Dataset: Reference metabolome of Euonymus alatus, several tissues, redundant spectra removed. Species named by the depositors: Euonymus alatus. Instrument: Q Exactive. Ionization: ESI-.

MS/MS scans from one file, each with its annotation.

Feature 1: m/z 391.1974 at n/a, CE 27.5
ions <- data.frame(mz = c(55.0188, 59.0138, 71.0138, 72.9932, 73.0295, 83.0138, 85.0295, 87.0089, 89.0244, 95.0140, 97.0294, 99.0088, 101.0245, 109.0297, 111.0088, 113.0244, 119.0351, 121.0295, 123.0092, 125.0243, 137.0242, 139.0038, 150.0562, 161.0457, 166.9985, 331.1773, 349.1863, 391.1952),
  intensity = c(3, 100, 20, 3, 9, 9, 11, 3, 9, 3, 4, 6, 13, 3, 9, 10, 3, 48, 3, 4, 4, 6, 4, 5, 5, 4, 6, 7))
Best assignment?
Ion C18H31O9-, likely [M-H]- of C18H32O9; structure open. Estimated probability 0.91.
Peak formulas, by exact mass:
  59.0138 = C2H3O2-
  71.0138 = C3H3O2-
  73.0295 = C3H5O2-
  83.0138 = C4H3O2-
  85.0295 = C4H5O2-
  89.0244 = C3H5O3-
  99.0088 = C4H3O3-
  101.0245 = C4H5O3-
  111.0088 = C5H3O3-
  113.0244 = C5H5O3-
  121.0295 = C7H5O2-
  161.0457 = C6H9O5-
  331.1773 = C16H27O7- (loss of C2H4O2)
  391.1952 = C18H31O9- (precursor)

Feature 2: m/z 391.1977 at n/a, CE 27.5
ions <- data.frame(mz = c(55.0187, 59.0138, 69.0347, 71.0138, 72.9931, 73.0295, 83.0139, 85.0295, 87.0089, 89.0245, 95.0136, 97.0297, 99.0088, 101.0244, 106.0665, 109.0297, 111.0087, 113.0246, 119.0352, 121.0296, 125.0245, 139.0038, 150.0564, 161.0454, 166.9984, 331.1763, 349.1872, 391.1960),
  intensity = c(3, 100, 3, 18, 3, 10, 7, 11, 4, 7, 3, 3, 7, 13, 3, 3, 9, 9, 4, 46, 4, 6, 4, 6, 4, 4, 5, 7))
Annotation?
Ion C18H31O9-, likely [M-H]- of C18H32O9; structure open. Estimated probability 0.91.
Peak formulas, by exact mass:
  59.0138 = C2H3O2-
  71.0138 = C3H3O2-
  73.0295 = C3H5O2-
  83.0139 = C4H3O2-
  85.0295 = C4H5O2-
  89.0245 = C3H5O3-
  99.0088 = C4H3O3-
  101.0244 = C4H5O3-
  111.0087 = C5H3O3-
  113.0246 = C5H5O3-
  121.0296 = C7H5O2-
  125.0245 = C6H5O3-
  161.0454 = C6H9O5-
  349.1872 = C16H29O8- (loss of C2H2O)
  391.1960 = C18H31O9- (precursor)

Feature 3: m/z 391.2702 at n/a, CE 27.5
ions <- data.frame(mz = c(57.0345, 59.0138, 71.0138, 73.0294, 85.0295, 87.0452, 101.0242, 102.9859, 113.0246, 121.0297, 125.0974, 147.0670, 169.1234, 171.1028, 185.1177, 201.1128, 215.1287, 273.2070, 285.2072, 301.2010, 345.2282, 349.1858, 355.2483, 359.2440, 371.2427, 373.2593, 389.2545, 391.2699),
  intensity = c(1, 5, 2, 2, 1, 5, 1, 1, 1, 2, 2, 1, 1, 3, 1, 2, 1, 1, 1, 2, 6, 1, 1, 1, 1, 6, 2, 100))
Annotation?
Tentative composition C20H39O7-. Estimated probability 0.90.
Peak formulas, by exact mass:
  57.0345 = C3H5O-
  59.0138 = C2H3O2-
  71.0138 = C3H3O2-
  73.0294 = C3H5O2-
  85.0295 = C4H5O2-
  87.0452 = C4H7O2-
  101.0242 = C4H5O3-
  113.0246 = C5H5O3-
  121.0297 = C7H5O2-
  125.0974 = C8H13O-
  147.0670 = C6H11O4-
  169.1234 = C10H17O2-
  171.1028 = C9H15O3-
  215.1287 = C11H19O4-
  273.2070 = C15H29O4-
  285.2072 = C16H29O4-
  345.2282 = C18H33O6- (loss of C2H6O)
  359.2440 = C19H35O6- (loss of CH4O)
  373.2593 = C20H37O6- (loss of H2O)
  391.2699 = C20H39O7- (precursor)

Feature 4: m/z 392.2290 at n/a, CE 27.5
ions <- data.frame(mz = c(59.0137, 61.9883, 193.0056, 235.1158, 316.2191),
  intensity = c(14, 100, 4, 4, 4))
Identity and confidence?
Composition C18H34NO8-; not identified further. Estimated probability 0.90.
Peak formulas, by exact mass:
  59.0137 = C2H3O2-

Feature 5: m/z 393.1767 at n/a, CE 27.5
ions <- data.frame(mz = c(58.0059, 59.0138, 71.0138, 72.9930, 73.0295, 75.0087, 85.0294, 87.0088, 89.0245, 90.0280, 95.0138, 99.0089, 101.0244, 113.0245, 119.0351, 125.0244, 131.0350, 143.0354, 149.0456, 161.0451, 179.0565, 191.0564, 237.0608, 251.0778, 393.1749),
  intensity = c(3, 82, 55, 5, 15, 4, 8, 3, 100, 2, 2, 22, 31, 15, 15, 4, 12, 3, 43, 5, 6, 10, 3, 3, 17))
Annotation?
Composition C17H29O10-; not identified further. Estimated probability 1.00.
Peak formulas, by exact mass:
  59.0138 = C2H3O2-
  71.0138 = C3H3O2-
  72.9930 = C2HO3-
  73.0295 = C3H5O2-
  75.0087 = C2H3O3-
  85.0294 = C4H5O2-
  89.0245 = C3H5O3-
  99.0089 = C4H3O3-
  101.0244 = C4H5O3-
  113.0245 = C5H5O3-
  119.0351 = C4H7O4-
  131.0350 = C5H7O4-
  149.0456 = C5H9O5-
  161.0451 = C6H9O5-
  179.0565 = C6H11O6-
  191.0564 = C7H11O6-
  393.1749 = C17H29O10- (precursor)

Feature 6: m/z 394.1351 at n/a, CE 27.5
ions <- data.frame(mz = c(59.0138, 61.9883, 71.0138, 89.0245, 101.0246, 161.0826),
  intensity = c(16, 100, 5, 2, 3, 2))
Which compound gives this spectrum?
Formula only (level 4): ion C15H24NO11-; adduct uncertain.
Peak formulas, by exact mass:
  59.0138 = C2H3O2-
  71.0138 = C3H3O2-

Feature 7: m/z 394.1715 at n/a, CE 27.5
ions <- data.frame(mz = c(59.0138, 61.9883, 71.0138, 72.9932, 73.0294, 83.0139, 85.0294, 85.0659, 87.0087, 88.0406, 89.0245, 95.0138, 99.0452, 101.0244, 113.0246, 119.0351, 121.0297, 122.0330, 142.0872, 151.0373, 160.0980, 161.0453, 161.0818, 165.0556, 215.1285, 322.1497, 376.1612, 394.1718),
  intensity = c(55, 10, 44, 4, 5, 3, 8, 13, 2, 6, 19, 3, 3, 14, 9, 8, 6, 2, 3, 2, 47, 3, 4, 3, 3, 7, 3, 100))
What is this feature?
Composition C16H28NO10-; not identified further. Estimated probability 0.99.
Peak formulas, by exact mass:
  59.0138 = C2H3O2-
  71.0138 = C3H3O2-
  72.9932 = C2HO3-
  73.0294 = C3H5O2-
  83.0139 = C4H3O2-
  85.0294 = C4H5O2-
  85.0659 = C5H9O-
  87.0087 = C3H3O3-
  88.0406 = C3H6NO2-
  89.0245 = C3H5O3-
  95.0138 = C5H3O2-
  99.0452 = C5H7O2-
  101.0244 = C4H5O3-
  113.0246 = C5H5O3-
  119.0351 = C4H7O4-
  121.0297 = C7H5O2-
  142.0872 = C7H12NO2-
  160.0980 = C7H14NO3-
  161.0453 = C6H9O5-
  161.0818 = C7H13O4-
  165.0556 = C9H9O3-
  376.1612 = C16H26NO9- (loss of H2O)
  394.1718 = C16H28NO10- (precursor)

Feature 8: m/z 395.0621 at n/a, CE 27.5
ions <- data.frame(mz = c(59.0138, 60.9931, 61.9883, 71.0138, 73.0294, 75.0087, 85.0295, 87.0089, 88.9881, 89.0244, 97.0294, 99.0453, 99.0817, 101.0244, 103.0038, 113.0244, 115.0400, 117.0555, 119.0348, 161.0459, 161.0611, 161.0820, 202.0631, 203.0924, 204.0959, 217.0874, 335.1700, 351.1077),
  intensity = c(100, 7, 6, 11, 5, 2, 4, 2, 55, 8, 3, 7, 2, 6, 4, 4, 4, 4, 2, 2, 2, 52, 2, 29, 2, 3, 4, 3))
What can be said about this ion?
Best formula C17H16O11 as [M-H]-; not identified further.
Peak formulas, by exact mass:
  59.0138 = C2H3O2-
  60.9931 = CHO3-
  71.0138 = C3H3O2-
  73.0294 = C3H5O2-
  85.0295 = C4H5O2-
  88.9881 = C2HO4-
  89.0244 = C3H5O3-
  99.0453 = C5H7O2-
  101.0244 = C4H5O3-
  115.0400 = C5H7O3-

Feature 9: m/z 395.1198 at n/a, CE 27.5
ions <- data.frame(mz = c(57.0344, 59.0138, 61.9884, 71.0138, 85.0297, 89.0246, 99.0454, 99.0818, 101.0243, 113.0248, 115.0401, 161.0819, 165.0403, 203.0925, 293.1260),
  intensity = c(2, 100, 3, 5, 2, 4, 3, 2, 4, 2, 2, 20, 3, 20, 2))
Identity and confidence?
Tentative composition C15H23O12-. Estimated probability 0.90.
Peak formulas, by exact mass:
  59.0138 = C2H3O2-
  71.0138 = C3H3O2-
  161.0819 = C7H13O4-
  203.0925 = C9H15O5-

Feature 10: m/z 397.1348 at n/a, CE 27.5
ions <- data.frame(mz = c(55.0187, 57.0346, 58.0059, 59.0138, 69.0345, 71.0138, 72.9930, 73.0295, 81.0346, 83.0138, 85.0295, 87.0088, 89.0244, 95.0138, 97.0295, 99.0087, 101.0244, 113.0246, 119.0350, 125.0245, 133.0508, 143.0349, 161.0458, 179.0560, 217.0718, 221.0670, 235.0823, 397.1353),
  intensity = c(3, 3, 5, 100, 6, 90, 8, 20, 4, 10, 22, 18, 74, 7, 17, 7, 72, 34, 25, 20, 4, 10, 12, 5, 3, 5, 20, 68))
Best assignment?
Composition C15H25O12-; not identified further. Estimated probability 1.00.
Peak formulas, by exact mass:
  59.0138 = C2H3O2-
  69.0345 = C4H5O-
  71.0138 = C3H3O2-
  72.9930 = C2HO3-
  73.0295 = C3H5O2-
  83.0138 = C4H3O2-
  85.0295 = C4H5O2-
  87.0088 = C3H3O3-
  89.0244 = C3H5O3-
  95.0138 = C5H3O2-
  97.0295 = C5H5O2-
  99.0087 = C4H3O3-
  101.0244 = C4H5O3-
  113.0246 = C5H5O3-
  119.0350 = C4H7O4-
  125.0245 = C6H5O3-
  143.0349 = C6H7O4-
  161.0458 = C6H9O5-
  179.0560 = C6H11O6-
  221.0670 = C8H13O7-
  235.0823 = C9H15O7-
  397.1353 = C15H25O12- (precursor)

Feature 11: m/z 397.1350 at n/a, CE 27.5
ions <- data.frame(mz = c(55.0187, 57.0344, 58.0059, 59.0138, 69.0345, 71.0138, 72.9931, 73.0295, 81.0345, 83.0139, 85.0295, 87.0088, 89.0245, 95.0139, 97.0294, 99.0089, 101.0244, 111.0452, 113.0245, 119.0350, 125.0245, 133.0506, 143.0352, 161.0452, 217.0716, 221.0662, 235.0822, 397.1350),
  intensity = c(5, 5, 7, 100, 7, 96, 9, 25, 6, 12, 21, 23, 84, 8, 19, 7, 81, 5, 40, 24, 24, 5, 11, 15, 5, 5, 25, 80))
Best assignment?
Level 3: related to the [M-H]- ion of Palatinose, O=C(CO)C(O)C(O)C(O)COC1OC(CO)C(O)C(O)C1O, with +C3H4O (+56.0262 Da). (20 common, 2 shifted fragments) That gives C15H26O12 ([M-H]-). The scaffold is a hypothesis.
Peak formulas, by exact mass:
  55.0187 = C3H3O-
  57.0344 = C3H5O-
  59.0138 = C2H3O2-
  71.0138 = C3H3O2-
  72.9931 = C2HO3-
  73.0295 = C3H5O2-
  83.0139 = C4H3O2-
  85.0295 = C4H5O2-
  87.0088 = C3H3O3-
  89.0245 = C3H5O3-
  95.0139 = C5H3O2-
  97.0294 = C5H5O2-
  99.0089 = C4H3O3-
  101.0244 = C4H5O3-
  111.0452 = C6H7O2-
  113.0245 = C5H5O3-
  119.0350 = C4H7O4-
  125.0245 = C6H5O3-
  143.0352 = C6H7O4-
  161.0452 = C6H9O5-
  217.0716 = C9H13O6-
  235.0822 = C9H15O7-
  397.1350 = C15H25O12- (precursor)

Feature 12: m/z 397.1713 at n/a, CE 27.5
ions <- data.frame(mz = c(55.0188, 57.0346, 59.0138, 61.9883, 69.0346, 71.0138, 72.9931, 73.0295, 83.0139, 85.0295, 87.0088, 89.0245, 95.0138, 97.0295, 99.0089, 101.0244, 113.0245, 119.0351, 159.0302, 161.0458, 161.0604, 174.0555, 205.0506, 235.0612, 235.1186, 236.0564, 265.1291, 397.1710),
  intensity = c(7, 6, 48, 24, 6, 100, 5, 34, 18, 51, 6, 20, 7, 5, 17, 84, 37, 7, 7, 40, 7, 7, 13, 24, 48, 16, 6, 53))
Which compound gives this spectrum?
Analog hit: a known compound | C=CC(C)(C)OC1OC(COC2OCC(O)(CO)C2O)C(O)C(O)C1O | [M+HCOO]- | delta -27.9949 | -CO. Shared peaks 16, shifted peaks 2. Likely C15H28O9, observed as [M+HCOO]-. The link is tentative.
Peak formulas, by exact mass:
  55.0188 = C3H3O-
  57.0346 = C3H5O-
  59.0138 = C2H3O2-
  69.0346 = C4H5O-
  71.0138 = C3H3O2-
  73.0295 = C3H5O2-
  83.0139 = C4H3O2-
  85.0295 = C4H5O2-
  87.0088 = C3H3O3-
  89.0245 = C3H5O3-
  95.0138 = C5H3O2-
  97.0295 = C5H5O2-
  99.0089 = C4H3O3-
  101.0244 = C4H5O3-
  113.0245 = C5H5O3-
  119.0351 = C4H7O4-
  161.0458 = C6H9O5-
  397.1710 = C16H29O11- (precursor)
